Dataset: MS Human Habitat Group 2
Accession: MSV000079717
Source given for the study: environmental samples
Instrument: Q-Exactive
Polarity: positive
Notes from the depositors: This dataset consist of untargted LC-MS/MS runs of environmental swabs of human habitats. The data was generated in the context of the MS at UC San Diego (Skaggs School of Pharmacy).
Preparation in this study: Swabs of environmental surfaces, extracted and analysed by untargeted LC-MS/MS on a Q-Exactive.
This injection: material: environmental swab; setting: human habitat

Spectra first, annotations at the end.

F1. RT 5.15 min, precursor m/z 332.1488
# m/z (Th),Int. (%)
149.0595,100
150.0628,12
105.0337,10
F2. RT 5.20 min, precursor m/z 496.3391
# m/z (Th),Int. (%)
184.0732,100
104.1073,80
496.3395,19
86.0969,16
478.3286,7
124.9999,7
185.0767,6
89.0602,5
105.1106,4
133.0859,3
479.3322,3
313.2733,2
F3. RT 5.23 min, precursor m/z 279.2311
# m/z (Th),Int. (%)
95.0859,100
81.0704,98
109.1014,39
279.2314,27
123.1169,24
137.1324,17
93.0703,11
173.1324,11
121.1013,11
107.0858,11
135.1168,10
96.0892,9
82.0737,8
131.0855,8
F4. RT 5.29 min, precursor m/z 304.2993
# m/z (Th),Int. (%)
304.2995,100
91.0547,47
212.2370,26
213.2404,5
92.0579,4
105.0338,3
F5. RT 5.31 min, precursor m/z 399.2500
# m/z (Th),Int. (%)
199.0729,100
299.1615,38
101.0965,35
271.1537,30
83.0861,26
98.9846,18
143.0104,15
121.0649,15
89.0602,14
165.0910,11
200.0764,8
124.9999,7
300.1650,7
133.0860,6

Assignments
F1 (332.1488): Best structure, with high confidence: Diethylene glycol dibenzoate, O=C(OCCOCCOC(=O)c1ccccc1)c1ccccc1 (C18H18O5, [M+NH4]+).
Peak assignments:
105.0337 C7H5O+ benzoyl
149.0595 C9H9O2+ (piece *CCOC(=O)c1ccccc1)
Ranked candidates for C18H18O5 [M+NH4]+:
Diethylene glycol dibenzoate, O=C(OCCOCCOC(=O)c1ccccc1)c1ccccc1 (97%)
other (3%)
F2 (496.3391): Level 3: LPC 16:0 | C24H50NO7P | [M+H]+.
Peak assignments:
86.0969 C5H12N+
104.1073 C5H14NO+
124.9999 C2H6O4P+
184.0732 C5H15NO4P+
478.3286 C24H49NO6P+ (H2O lost)
496.3395 C24H51NO7P+ (precursor)
F3 (279.2311): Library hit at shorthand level: FA 18:3 | C18H30O2 | [M+H]+.
Peak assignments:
81.0704 C6H9+
93.0703 C7H9+
95.0859 C7H11+
107.0858 C8H11+
109.1014 C8H13+
121.1013 C9H13+
123.1169 C9H15+
131.0855 C10H11+
135.1168 C10H15+
137.1324 C10H17+
279.2314 C18H31O2+ (precursor)
F4 (304.2993): Benzododecinium, CCCCCCCCCCCC[N+](C)(C)Cc1ccccc1 or a close isomer (C21H38N, [M]+).
Peak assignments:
91.0547 C7H7+
212.2370 C14H30N+ (C7H8 lost)
304.2995 C21H38N+ (precursor)
Ranked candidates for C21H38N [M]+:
Benzododecinium, CCCCCCCCCCCC[N+](C)(C)Cc1ccccc1 (94%)
other (6%)
F5 (399.2500): Level 3: C18H39O7P | [M+H]+ | Tri(butoxyethyl)phosphate or isomer | CCCCOCCOP(=O)(OCCOCCCC)OCCOCCCC.
Peak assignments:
83.0861 C6H11+
98.9846 H4O4P+
101.0965 C6H13O+
124.9999 C2H6O4P+
143.0104 C2H8O5P+
199.0729 C6H16O5P+
299.1615 C12H28O6P+
